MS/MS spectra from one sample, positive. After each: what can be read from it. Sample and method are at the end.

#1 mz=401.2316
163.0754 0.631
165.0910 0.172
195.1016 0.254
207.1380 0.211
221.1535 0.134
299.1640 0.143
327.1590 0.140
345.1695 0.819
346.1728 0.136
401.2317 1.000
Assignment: Ion formula C24H33O5+; adduct and structure open. Observed at 19.7 min.
Peak assignments: m/z 163.0754 C10H11O2+ | m/z 165.0910 C10H13O2+ | m/z 195.1016 C11H15O3+ | m/z 207.1380 C13H19O2+ | m/z 221.1535 C14H21O2+ | m/z 299.1640 C19H23O3+ | m/z 327.1590 C20H23O4+ loss of C4H10O | m/z 345.1695 C20H25O5+ loss of C4H8 | m/z 401.2317 C24H33O5+ precursor

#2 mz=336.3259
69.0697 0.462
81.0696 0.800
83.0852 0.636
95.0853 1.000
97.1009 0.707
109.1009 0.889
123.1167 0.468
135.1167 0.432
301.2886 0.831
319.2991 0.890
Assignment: C22H42NO+; most likely C22H41NO as [M+H]+. No structure assigned. Observed at 20.0 min.
Peak assignments: m/z 69.0697 C5H9+ | m/z 81.0696 C6H9+ | m/z 83.0852 C6H11+ | m/z 95.0853 C7H11+ | m/z 97.1009 C7H13+ | m/z 109.1009 C8H13+ | m/z 123.1167 C9H15+ | m/z 135.1167 C10H15+ | m/z 301.2886 C22H37+ loss of H2O + NH3 | m/z 319.2991 C22H39O+ loss of NH3

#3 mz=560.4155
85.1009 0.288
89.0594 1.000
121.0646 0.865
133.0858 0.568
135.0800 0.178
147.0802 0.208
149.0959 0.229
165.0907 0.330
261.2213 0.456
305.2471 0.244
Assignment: C30H58NO8+; most likely C30H54O8 as [M+NH4]+. No structure assigned. Observed at 19.9 min.
Peak assignments: m/z 85.1009 C6H13+ | m/z 121.0646 C8H9O+ | m/z 135.0800 C9H11O+ | m/z 147.0802 C10H11O+ | m/z 149.0959 C10H13O+ | m/z 165.0907 C10H13O2+ | m/z 261.2213 C18H29O+ | m/z 305.2471 C20H33O2+

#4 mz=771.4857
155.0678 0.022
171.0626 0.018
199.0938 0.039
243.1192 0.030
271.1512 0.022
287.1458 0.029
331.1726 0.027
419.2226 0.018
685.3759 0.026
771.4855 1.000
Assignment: C39H72NaO13+; most likely C39H72O13 as [M+Na]+. No structure assigned. Likely class: Benzene and substituted derivatives. Observed at 19.3 min.
Peak assignments: m/z 155.0678 C6H12NaO3+ | m/z 171.0626 C6H12NaO4+ | m/z 199.0938 C8H16NaO4+ | m/z 243.1192 C10H20NaO5+ | m/z 271.1512 C12H24NaO5+ | m/z 287.1458 C12H24NaO6+ | m/z 331.1726 C14H28NaO7+ | m/z 419.2226 C27H31O4+ | m/z 685.3759 C33H58NaO13+ loss of C6H14 | m/z 771.4855 C39H72NaO13+ precursor

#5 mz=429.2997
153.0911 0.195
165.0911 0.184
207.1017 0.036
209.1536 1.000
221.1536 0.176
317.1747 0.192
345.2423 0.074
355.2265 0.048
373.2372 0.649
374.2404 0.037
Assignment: C27H41O4+; most likely C27H40O4 as [M+H]+. No structure assigned. Observed at 20.1 min.
Peak assignments: m/z 153.0911 C9H13O2+ | m/z 165.0911 C10H13O2+ | m/z 209.1536 C13H21O2+ | m/z 221.1536 C14H21O2+ | m/z 317.1747 C19H25O4+ | m/z 345.2423 C22H33O3+ loss of C5H8O | m/z 355.2265 C23H31O3+ loss of C4H10O | m/z 373.2372 C23H33O4+ loss of C4H8

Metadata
Source: Ostreopsis
MS platform: LTQ Orbitrap Elite
Study design: Non-targeted LC-MS/MS of the exometabolome of an Ostreopsis dinoflagellate culture. Supernatant was extracted on PPL cartridges at pH 2 and pH 8 and compared with blanks and a palytoxin standard.
Preparation in this study: Culture supernatant extracted by solid phase extraction on PPL at pH 2 or pH 8, eluted with methanol; LC-MS/MS on LTQ Orbitrap Elite, HCD 25 fragmentation in some runs.
Sample: extract: PPL solid phase extraction at pH 8; material: culture supernatant
Title: Non-targted LC-MS/MS of Ostreopsis exometabolome from culture PPL extracts and PLTX standard
